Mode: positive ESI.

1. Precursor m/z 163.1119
163.1116,999 (C11H15O+ precursor)
119.0856,467 (C9H11+ (loss of C2H4O))
135.1168,374 (C10H15+ (loss of CO))
93.0699,348 (C7H9+ (loss of C4H6O))
79.0542,341 (C6H7+ (loss of C5H8O))
117.0529,327
145.0480,291
107.0855,250 (C8H11+ (loss of C3H4O))
145.1014,202 (C11H13+ (loss of H2O))
117.0700,113 (C9H9+ (loss of C2H6O))
81.0699,106 (C6H9+ (loss of C5H6O))
121.1015,89 (C9H13+ (loss of C2H2O))
67.0544,76 (C5H7+ (loss of C6H8O))
91.0666,59
121.0645,51 (C8H9O+ (loss of C3H6))
116.0498,39
95.0490,38 (C6H7O+ (loss of C5H8))
105.0337,37 (C7H5O+ (loss of C4H10))
Assignment: The ion is C11H15O+. RT 238 s.

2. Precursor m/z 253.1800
95.0855,999 (C7H11+ (loss of C8H14O3))
235.1690,708 (C15H23O2+ (loss of H2O))
109.1012,605 (C8H13+ (loss of C7H12O3))
81.0698,571 (C6H9+ (loss of C9H16O3))
223.1693,462 (C14H23O2+ (loss of CH2O))
107.0855,431 (C8H11+ (loss of C7H14O3))
119.0855,351 (C9H11+ (loss of C6H14O3))
67.0543,285 (C5H7+ (loss of C10H18O3))
93.0698,230 (C7H9+ (loss of C8H16O3))
217.1587,215 (C15H21O+ (loss of 2 H2O))
253.1792,211 (C15H25O3+ precursor)
133.1012,211 (C10H13+ (loss of C5H12O3))
69.0698,180 (C5H9+ (loss of C10H16O3))
175.1482,176 (C13H19+ (loss of C2H6O3))
121.1011,157 (C9H13+ (loss of C6H12O3))
123.1167,155 (C9H15+ (loss of C6H10O3))
105.0700,153 (C8H9+ (loss of C7H16O3))
135.1168,140 (C10H15+ (loss of C5H10O3))
Assignment: Ion C15H25O3+, likely [M+H]+ of C15H24O3; structure open. RT 238 s.

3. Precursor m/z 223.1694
95.0855,999 (C7H11+ (loss of C7H12O2))
81.0698,668 (C6H9+ (loss of C8H14O2))
107.0855,382 (C8H11+ (loss of C6H12O2))
109.1012,344 (C8H13+ (loss of C6H10O2))
223.1690,320 (C14H23O2+ precursor)
67.0543,246 (C5H7+ (loss of C9H16O2))
123.1168,242 (C9H15+ (loss of C5H8O2))
163.1480,223 (C12H19+ (loss of C2H4O2))
93.0698,138 (C7H9+ (loss of C7H14O2))
121.1012,109 (C9H13+ (loss of C5H10O2))
205.1588,81 (C14H21O+ (loss of H2O))
55.0545,77 (C4H7+ (loss of C10H16O2))
83.0854,68 (C6H11+ (loss of C8H12O2))
79.0542,63 (C6H7+ (loss of C8H16O2))
69.0698,61 (C5H9+ (loss of C9H14O2))
187.1484,60 (C14H19+ (loss of 2 H2O))
99.0804,40 (C6H11O+ (loss of C8H12O))
177.1638,40
Assignment: The ion is C14H23O2+. RT 239 s.

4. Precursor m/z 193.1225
133.1012,999 (C10H13+ (loss of C2H4O2))
147.1168,360 (C11H15+ (loss of CH2O2))
105.0699,275 (C8H9+ (loss of C4H8O2))
193.1222,263 (C12H17O2+ precursor)
107.0855,186 (C8H11+ (loss of C4H6O2))
175.1117,107 (C12H15O+ (loss of H2O))
119.0855,84 (C9H11+ (loss of C3H6O2))
79.0542,78 (C6H7+ (loss of C6H10O2))
165.1275,75 (C11H17O+ (loss of CO))
131.0856,75 (C10H11+ (loss of C2H6O2))
93.0700,49 (C7H9+ (loss of C5H8O2))
121.1011,49 (C9H13+ (loss of C3H4O2))
151.1116,39
81.0697,33
135.0805,32
147.0639,30
117.0697,24
Assignment: The ion is C12H17O2+. RT 239 s.

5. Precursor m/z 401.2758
72.0807,999 (C4H10N+)
86.0963,787 (C5H12N+)
157.1335,430 (C8H17N2O+)
217.1546,428 (C10H21N2O3+ (loss of C9H16N2O2))
185.1285,393 (C9H17N2O2+)
284.1969,121 (C14H26N3O3+ (loss of C5H11NO2))
55.0545,70 (C4H7+)
239.1754,40
118.0862,33
69.0699,30
171.1490,24
Assignment: Ion C19H37N4O5+, likely [M+H]+ of C19H36N4O5; structure open. Class: Polypeptides. RT 240 s.
Ranked candidates for C19H36N4O5 [M+H]+: CCC(C)C(NC(=O)C(C)N)C(=O)NC(C(=O)NC(C(=O)O)C(C)C)C(C)C, p=0.29; CC(C)CC(NC(=O)C(C)N)C(=O)NC(C(=O)NC(C(=O)O)C(C)C)C(C)C (in silico), p=0.03; something else, p=0.68

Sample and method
Organism: Mus musculus
MS platform: Q Exactive
Material: feces
Extract: 70% methanol
Genotype: heterozygous Baat knockout
Project: BAAT knockout mouse metabolome
MassIVE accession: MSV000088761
